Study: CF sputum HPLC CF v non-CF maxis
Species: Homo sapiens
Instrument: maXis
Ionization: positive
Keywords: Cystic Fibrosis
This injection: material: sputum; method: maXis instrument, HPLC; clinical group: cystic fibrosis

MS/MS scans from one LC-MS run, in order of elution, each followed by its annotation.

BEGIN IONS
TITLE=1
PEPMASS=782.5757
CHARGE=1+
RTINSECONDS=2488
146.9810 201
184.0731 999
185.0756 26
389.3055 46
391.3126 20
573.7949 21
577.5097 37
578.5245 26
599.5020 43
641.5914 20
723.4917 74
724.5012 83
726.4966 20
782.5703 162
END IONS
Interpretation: Composition C42H82NNaO8P+; not identified further. Class: Glycerophospholipids.
Assigned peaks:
  146.9810 C2H5NaO4P+
  723.4917 C39H73NaO8P+ loss of C3H9N
  782.5703 C42H82NNaO8P+ (precursor)

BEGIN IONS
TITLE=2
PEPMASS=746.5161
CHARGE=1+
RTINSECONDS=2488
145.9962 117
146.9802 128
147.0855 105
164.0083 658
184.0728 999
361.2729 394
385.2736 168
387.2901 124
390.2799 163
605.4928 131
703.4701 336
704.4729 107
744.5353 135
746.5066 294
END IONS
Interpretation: Composition C41H74NNaO7P+; not identified further. Class: Glycerophospholipids. This ion alone may not settle the call.
Assigned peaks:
  145.9962 C2H6NNaO3P+
  146.9802 C2H5NaO4P+
  703.4701 C39H69NaO7P+ loss of C2H5N
  746.5066 C41H74NNaO7P+ (precursor)

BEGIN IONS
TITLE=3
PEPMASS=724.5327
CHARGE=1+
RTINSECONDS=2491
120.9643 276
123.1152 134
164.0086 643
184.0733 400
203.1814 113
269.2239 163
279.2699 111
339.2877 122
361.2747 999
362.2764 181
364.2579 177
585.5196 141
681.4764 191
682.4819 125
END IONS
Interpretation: Composition C41H75NO7P+; not identified further. Class: Glycerophospholipids.
Assigned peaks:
  123.1152 C9H15+
  164.0086 C4H7NO4P+
  269.2239 C20H29+
  279.2699 C19H35O+
  339.2877 C21H39O3+
  361.2747 C23H37O3+
  681.4764 C39H70O7P+ loss of C2H5N
  682.4819 C38H69NO7P+ loss of C3H6

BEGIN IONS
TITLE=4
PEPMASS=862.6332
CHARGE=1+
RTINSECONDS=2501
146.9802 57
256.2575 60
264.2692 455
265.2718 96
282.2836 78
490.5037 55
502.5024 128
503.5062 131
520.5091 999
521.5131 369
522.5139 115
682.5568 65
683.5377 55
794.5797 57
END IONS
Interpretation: Ion C46H88NO13+, likely [M+H]+ of C46H87NO13; structure open. Class: Sphingolipids.
Assigned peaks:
  264.2692 C18H34N+
  502.5024 C34H64NO+
  520.5091 C34H66NO2+
  682.5568 C40H76NO7+
  683.5377 C40H75O8+
  794.5797 C45H80NO10+ loss of CH8O3

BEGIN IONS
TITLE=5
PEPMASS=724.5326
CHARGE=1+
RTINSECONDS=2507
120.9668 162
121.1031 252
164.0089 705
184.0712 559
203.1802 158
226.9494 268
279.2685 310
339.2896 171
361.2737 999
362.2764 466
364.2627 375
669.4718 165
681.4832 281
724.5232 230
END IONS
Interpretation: Composition C41H75NO7P+; not identified further. Class: Glycerophospholipids.
Assigned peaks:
  120.9668 C2H2O4P+
  164.0089 C4H7NO4P+
  184.0712 C5H15NO4P+
  203.1802 C15H23+
  279.2685 C19H35O+
  339.2896 C21H39O3+
  361.2737 C23H37O3+
  681.4832 C39H70O7P+ loss of C2H5N
  724.5232 C41H75NO7P+ (precursor)

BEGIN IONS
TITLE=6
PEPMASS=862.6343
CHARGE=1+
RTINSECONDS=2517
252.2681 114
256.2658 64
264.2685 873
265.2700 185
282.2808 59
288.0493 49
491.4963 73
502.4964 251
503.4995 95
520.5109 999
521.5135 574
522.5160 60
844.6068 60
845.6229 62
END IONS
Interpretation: Ion C46H88NO13+, likely [M+H]+ of C46H87NO13; structure open. Class: Sphingolipids.
Assigned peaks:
  252.2681 C17H34N+
  264.2685 C18H34N+
  282.2808 C18H36NO+
  288.0493 C14H10NO6+
  502.4964 C34H64NO+
  520.5109 C34H66NO2+
  844.6068 C46H86NO12+ loss of H2O

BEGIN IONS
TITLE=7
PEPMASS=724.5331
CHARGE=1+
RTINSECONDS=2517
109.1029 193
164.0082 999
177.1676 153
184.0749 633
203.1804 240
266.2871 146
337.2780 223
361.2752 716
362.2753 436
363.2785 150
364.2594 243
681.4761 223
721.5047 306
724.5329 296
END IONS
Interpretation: Composition C41H75NO7P+; not identified further. Class: Glycerophospholipids.
Assigned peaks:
  203.1804 C15H23+
  681.4761 C39H70O7P+ loss of C2H5N
  724.5329 C41H75NO7P+ (precursor)

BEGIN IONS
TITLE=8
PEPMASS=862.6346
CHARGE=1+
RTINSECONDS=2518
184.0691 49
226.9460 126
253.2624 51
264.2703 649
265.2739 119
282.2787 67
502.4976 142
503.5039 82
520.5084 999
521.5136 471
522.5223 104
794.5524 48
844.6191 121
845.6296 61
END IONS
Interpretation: Ion C46H88NO13+, likely [M+H]+ of C46H87NO13; structure open. Class: Sphingolipids.
Assigned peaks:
  264.2703 C18H34N+
  282.2787 C18H36NO+
  502.4976 C34H64NO+
  520.5084 C34H66NO2+
  522.5223 C34H68NO2+
  844.6191 C46H86NO12+ loss of H2O

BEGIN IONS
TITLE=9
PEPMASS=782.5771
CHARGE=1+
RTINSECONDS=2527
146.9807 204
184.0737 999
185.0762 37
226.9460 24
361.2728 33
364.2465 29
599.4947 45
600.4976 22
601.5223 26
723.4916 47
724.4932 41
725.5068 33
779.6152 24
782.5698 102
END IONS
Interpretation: Composition C42H82NNaO8P+; not identified further. Class: Glycerophospholipids.
Assigned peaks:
  146.9807 C2H5NaO4P+
  723.4916 C39H73NaO8P+ loss of C3H9N
  724.4932 C38H72NNaO8P+ loss of C4H10
  782.5698 C42H82NNaO8P+ (precursor)

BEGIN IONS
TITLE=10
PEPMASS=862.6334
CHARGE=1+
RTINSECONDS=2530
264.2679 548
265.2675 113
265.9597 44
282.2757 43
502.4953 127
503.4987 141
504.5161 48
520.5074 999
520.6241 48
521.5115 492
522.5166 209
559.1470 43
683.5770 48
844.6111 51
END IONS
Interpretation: Ion C46H88NO13+, likely [M+H]+ of C46H87NO13; structure open. Class: Sphingolipids.
Assigned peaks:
  264.2679 C18H34N+
  282.2757 C18H36NO+
  502.4953 C34H64NO+
  504.5161 C34H66NO+
  520.5074 C34H66NO2+
  683.5770 C41H79O7+
  844.6111 C46H86NO12+ loss of H2O

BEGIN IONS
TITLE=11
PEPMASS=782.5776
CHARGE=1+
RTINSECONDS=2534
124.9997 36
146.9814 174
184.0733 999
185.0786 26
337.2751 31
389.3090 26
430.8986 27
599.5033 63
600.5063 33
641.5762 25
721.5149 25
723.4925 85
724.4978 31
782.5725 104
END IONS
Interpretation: Composition C42H82NNaO8P+; not identified further. Class: Glycerophospholipids.
Assigned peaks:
  146.9814 C2H5NaO4P+
  723.4925 C39H73NaO8P+ loss of C3H9N
  782.5725 C42H82NNaO8P+ (precursor)

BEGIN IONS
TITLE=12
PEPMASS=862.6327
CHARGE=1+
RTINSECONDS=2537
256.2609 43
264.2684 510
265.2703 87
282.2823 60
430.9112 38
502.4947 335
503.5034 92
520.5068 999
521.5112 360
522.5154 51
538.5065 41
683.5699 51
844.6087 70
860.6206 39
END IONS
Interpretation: Ion C46H88NO13+, likely [M+H]+ of C46H87NO13; structure open. Class: Sphingolipids.
Assigned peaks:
  256.2609 C16H34NO+
  264.2684 C18H34N+
  502.4947 C34H64NO+
  520.5068 C34H66NO2+
  844.6087 C46H86NO12+ loss of H2O

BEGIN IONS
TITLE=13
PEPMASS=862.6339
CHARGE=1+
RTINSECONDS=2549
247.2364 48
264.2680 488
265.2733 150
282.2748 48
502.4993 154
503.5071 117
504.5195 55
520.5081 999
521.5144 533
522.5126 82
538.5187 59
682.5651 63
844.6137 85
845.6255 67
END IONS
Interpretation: Ion C46H88NO13+, likely [M+H]+ of C46H87NO13; structure open. Class: Sphingolipids.
Assigned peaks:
  264.2680 C18H34N+
  282.2748 C18H36NO+
  502.4993 C34H64NO+
  520.5081 C34H66NO2+
  538.5187 C34H68NO3+
  682.5651 C40H76NO7+
  844.6137 C46H86NO12+ loss of H2O

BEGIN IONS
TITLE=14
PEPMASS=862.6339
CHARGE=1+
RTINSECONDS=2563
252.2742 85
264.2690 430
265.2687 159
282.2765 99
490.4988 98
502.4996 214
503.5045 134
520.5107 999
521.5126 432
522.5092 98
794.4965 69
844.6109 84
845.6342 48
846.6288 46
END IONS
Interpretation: Ion C46H88NO13+, likely [M+H]+ of C46H87NO13; structure open. Class: Sphingolipids.
Assigned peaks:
  264.2690 C18H34N+
  282.2765 C18H36NO+
  490.4988 C33H64NO+
  502.4996 C34H64NO+
  520.5107 C34H66NO2+
  844.6109 C46H86NO12+ loss of H2O

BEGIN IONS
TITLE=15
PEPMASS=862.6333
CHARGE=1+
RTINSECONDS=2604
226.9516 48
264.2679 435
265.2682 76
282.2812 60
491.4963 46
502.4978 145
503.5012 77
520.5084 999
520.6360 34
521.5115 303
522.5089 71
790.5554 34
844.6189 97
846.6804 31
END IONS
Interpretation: Ion C46H88NO13+, likely [M+H]+ of C46H87NO13; structure open. Class: Sphingolipids.
Assigned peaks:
  264.2679 C18H34N+
  282.2812 C18H36NO+
  502.4978 C34H64NO+
  520.5084 C34H66NO2+
  844.6189 C46H86NO12+ loss of H2O

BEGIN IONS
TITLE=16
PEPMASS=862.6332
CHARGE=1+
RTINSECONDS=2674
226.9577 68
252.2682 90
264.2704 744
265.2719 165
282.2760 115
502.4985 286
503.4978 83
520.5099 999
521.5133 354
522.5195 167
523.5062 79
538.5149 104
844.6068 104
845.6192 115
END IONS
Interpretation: Ion C46H88NO13+, likely [M+H]+ of C46H87NO13; structure open. Class: Sphingolipids.
Assigned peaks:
  252.2682 C17H34N+
  264.2704 C18H34N+
  282.2760 C18H36NO+
  502.4985 C34H64NO+
  520.5099 C34H66NO2+
  523.5062 C34H67O3+
  538.5149 C34H68NO3+
  844.6068 C46H86NO12+ loss of H2O

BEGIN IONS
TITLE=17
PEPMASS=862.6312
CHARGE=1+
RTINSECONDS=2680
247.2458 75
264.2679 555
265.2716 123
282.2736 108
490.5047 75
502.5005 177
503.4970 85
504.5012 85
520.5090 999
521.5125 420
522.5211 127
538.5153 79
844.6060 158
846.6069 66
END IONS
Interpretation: Ion C46H88NO13+, likely [M+H]+ of C46H87NO13; structure open. Class: Sphingolipids.
Assigned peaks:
  264.2679 C18H34N+
  502.5005 C34H64NO+
  520.5090 C34H66NO2+
  522.5211 C34H68NO2+
  538.5153 C34H68NO3+
  844.6060 C46H86NO12+ loss of H2O

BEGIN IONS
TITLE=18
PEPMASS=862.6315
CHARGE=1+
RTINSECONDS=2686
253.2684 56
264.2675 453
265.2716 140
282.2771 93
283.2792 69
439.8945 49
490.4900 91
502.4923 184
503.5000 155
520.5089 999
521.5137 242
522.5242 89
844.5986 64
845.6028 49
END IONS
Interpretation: Ion C46H88NO13+, likely [M+H]+ of C46H87NO13; structure open. Class: Sphingolipids.
Assigned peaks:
  264.2675 C18H34N+
  282.2771 C18H36NO+
  502.4923 C34H64NO+
  520.5089 C34H66NO2+
  522.5242 C34H68NO2+
  845.6028 C46H85O13+ loss of NH3

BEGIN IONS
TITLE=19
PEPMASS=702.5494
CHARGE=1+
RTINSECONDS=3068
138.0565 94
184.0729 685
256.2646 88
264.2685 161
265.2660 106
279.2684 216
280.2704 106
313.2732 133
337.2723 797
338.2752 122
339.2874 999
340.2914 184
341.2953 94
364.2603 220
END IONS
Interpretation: Composition C39H77NO7P+; not identified further. Class: Glycerophospholipids.
Assigned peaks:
  256.2646 C16H34NO+
  264.2685 C18H34N+
  279.2684 C19H35O+
  313.2732 C19H37O3+
  337.2723 C21H37O3+
  339.2874 C21H39O3+

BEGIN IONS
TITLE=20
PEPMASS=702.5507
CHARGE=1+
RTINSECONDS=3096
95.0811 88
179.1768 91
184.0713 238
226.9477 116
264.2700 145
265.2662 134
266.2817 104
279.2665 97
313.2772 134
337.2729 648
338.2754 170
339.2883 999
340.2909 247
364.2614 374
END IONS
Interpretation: Composition C39H77NO7P+; not identified further. Class: Glycerophospholipids.
Assigned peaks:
  179.1768 C13H23+
  184.0713 C5H15NO4P+
  264.2700 C18H34N+
  266.2817 C18H36N+
  279.2665 C19H35O+
  337.2729 C21H37O3+
  339.2883 C21H39O3+
